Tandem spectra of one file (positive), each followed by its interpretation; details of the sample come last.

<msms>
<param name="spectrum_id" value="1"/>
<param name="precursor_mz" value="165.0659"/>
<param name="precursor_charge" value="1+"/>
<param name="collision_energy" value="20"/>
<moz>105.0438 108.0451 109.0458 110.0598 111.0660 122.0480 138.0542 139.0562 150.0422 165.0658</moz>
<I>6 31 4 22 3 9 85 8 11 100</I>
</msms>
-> [M+H]+, C8H8N2O2, COc1ccn(C)c(=O)c1C#N, ricinine [level 2]. Class: Organoheterocyclic compounds / Pyridines and derivatives. Eluted at 0.2 min.
Peaks: 108.0451: C6H6NO+ loss of C2H3NO; 110.0598: C6H8NO+ loss of C2HNO; 122.0480: C6H6N2O+•; 138.0542: C7H8NO2+ loss of HCN; 150.0422: C7H6N2O2+•; 165.0658: precursor

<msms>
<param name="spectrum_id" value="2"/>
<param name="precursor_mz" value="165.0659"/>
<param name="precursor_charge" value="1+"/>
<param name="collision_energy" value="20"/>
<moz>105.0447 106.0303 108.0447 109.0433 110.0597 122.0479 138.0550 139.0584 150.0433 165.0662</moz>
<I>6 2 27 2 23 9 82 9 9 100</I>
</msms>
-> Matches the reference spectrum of ricinine. Formula C8H8N2O2, ion [M+H]+, structure COc1ccn(C)c(=O)c1C#N. Eluted at 0.3 min.
Peaks: 108.0447: C6H6NO+ loss of C2H3NO; 110.0597: C6H8NO+ loss of C2HNO; 122.0479: C6H6N2O+•; 138.0550: C7H8NO2+ loss of HCN; 150.0433: C7H6N2O2+•; 165.0662: precursor

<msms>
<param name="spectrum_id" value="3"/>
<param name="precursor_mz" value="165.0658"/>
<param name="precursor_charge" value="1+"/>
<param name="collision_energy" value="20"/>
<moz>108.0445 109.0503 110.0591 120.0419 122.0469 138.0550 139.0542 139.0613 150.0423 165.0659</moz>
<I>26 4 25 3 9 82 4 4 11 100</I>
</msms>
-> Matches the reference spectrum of ricinine. Formula C8H8N2O2, ion [M+H]+, structure COc1ccn(C)c(=O)c1C#N. Belongs to Pyridines and derivatives. Eluted at 0.3 min.
Peaks: 108.0445: C6H6NO+ loss of C2H3NO; 110.0591: C6H8NO+ loss of C2HNO; 122.0469: C6H6N2O+•; 138.0550: C7H8NO2+ loss of HCN; 150.0423: C7H6N2O2+•; 165.0659: precursor

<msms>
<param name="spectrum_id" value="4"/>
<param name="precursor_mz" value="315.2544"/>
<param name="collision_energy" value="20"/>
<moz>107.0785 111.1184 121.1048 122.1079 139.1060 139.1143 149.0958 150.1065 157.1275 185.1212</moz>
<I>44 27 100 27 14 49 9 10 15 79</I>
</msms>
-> Not annotated. Eluted at 2.3 min.

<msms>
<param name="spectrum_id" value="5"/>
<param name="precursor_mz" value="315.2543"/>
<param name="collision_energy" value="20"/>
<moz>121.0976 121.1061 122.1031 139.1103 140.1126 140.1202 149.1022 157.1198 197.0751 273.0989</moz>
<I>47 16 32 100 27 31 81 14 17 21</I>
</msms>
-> No annotation. Eluted at 2.3 min.

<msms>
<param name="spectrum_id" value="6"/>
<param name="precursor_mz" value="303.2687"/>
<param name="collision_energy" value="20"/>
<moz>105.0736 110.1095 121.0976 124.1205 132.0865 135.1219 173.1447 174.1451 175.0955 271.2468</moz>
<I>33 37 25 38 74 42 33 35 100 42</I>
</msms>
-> No confident match or formula. Eluted at 2.5 min.

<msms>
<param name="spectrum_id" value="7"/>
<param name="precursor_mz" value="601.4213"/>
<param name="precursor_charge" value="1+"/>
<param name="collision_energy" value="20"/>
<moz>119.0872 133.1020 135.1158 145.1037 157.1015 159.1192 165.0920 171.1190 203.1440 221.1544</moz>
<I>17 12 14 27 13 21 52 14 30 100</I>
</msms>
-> Composition C40H57O4+; not identified further. Confidence 1.00. Eluted at 2.8 min.
Peaks: 133.1020: C10H13+; 135.1158: C10H15+; 157.1015: C12H13+; 165.0920: C10H13O2+; 203.1440: C14H19O+; 221.1544: C14H21O2+

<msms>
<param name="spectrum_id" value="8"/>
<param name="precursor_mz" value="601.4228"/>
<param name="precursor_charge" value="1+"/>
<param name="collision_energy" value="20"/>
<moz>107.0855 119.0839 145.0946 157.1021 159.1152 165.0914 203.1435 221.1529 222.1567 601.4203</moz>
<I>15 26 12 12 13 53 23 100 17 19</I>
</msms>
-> Composition C40H57O4+; not identified further. Likely class: Prenol lipids. Confidence 1.00. Eluted at 2.9 min.
Peaks: 107.0855: C8H11+; 157.1021: C12H13+; 165.0914: C10H13O2+; 203.1435: C14H19O+; 221.1529: C14H21O2+; 601.4203: precursor

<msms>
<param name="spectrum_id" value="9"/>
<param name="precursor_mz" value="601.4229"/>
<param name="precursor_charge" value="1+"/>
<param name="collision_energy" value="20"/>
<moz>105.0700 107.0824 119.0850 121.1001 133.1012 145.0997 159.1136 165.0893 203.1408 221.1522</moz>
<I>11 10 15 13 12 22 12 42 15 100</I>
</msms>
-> Composition C40H57O4+; not identified further. Likely class: Prenol lipids. Confidence 1.00. Eluted at 2.9 min.
Peaks: 105.0700: C8H9+; 119.0850: C9H11+; 133.1012: C10H13+; 221.1522: C14H21O2+

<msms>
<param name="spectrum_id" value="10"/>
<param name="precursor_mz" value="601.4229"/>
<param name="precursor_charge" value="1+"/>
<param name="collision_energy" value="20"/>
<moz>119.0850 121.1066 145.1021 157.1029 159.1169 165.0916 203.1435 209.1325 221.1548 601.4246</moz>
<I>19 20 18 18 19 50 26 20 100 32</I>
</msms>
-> Composition C40H57O4+; not identified further. Likely class: Prenol lipids. Confidence 1.00. Eluted at 3.1 min.
Peaks: 119.0850: C9H11+; 145.1021: C11H13+; 159.1169: C12H15+; 165.0916: C10H13O2+; 203.1435: C14H19O+; 209.1325: C16H17+; 221.1548: C14H21O2+; 601.4246: precursor

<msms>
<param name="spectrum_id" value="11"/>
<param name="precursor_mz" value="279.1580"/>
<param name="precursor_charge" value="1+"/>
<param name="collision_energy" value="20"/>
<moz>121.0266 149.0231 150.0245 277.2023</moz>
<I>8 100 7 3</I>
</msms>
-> C16H23O4+; most likely C16H22O4 as [M+H]+. No structure assigned. Likely class: Benzene and substituted derivatives. Confidence 0.95. Eluted at 3.1 min.
Peaks: 149.0231: C8H5O3+
Candidates for C16H22O4 [M+H]+, with the chance of each: Octyl hydrogen phthalate, CCCCCCCCOC(=O)c1ccccc1C(=O)O 44%; Dibutyl phthalate, CCCCOC(=O)c1ccccc1C(=O)OCCCC 6%; Butyl isobutyl phthalate, CCCCOC(=O)c1ccccc1C(=O)OCC(C)C 3%; none of these 47%

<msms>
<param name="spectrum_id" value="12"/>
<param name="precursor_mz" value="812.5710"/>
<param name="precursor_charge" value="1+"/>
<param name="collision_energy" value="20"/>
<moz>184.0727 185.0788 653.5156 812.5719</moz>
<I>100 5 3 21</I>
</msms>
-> Best ion formula, uncertain: C45H83NO9P+. Eluted at 3.2 min.
Peaks: 184.0727: C5H15NO4P+; 812.5719: precursor

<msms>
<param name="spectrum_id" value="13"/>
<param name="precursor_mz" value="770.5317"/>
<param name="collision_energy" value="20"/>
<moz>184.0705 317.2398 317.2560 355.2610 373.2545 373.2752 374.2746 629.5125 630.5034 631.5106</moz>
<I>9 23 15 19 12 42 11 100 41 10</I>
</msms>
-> Unassigned. Eluted at 3.2 min.

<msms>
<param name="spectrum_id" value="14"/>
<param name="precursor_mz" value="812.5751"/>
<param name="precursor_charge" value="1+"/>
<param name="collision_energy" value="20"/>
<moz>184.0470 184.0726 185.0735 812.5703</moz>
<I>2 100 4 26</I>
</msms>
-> Best ion formula, uncertain: C45H83NO9P+. Eluted at 3.2 min.
Peaks: 184.0726: C5H15NO4P+

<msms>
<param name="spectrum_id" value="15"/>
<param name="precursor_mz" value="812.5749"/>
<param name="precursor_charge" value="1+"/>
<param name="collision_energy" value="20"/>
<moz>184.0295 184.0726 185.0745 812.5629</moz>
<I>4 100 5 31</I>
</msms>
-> Best ion formula, uncertain: C45H83NO9P+. Eluted at 3.3 min.
Peaks: 184.0726: C5H15NO4P+

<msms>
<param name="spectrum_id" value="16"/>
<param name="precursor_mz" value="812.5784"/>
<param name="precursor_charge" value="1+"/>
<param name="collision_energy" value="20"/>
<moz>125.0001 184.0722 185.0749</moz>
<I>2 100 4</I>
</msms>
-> Best ion formula, uncertain: C45H83NO9P+. Eluted at 3.4 min.
Peaks: 184.0722: C5H15NO4P+

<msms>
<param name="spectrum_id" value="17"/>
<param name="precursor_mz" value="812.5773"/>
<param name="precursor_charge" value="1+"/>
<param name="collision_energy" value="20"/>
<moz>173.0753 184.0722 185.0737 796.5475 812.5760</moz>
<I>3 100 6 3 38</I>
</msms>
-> Best ion formula, uncertain: C45H83NO9P+. Eluted at 3.4 min.
Peaks: 184.0722: C5H15NO4P+; 812.5760: precursor

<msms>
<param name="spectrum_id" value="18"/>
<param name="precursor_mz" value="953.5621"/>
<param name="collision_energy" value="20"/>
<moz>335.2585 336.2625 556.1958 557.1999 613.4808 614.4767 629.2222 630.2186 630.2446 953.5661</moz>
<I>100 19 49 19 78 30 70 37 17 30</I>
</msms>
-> No confident match or formula. Eluted at 3.5 min.

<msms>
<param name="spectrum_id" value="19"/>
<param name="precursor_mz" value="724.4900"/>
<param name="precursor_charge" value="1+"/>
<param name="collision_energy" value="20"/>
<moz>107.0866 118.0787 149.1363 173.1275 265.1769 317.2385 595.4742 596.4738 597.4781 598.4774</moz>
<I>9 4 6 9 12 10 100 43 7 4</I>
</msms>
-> Composition C40H71NO8P+; not identified further. Likely class: Glycerophospholipids. Confidence 0.98. Eluted at 3.5 min.
Peaks: 107.0866: C8H11+; 595.4742: C39H63O4+

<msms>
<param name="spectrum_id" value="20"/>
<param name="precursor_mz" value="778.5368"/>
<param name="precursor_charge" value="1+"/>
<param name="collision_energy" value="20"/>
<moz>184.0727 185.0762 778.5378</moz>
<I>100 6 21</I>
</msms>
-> C44H77NO8P+; most likely C44H76NO8P as [M+H]+. No structure assigned. Likely class: Glycerophospholipids. Confidence 0.96. Eluted at 3.6 min.
Peaks: 184.0727: C5H15NO4P+; 778.5378: precursor

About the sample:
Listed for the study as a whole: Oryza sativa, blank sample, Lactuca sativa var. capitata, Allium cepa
Mass spectrometer: Waters Xevo G2 Q-Tof
Sample metadata: organism: Ricinus communis; tissue: leaf, stem; growth med: soil (promix and vermiculite)
Title: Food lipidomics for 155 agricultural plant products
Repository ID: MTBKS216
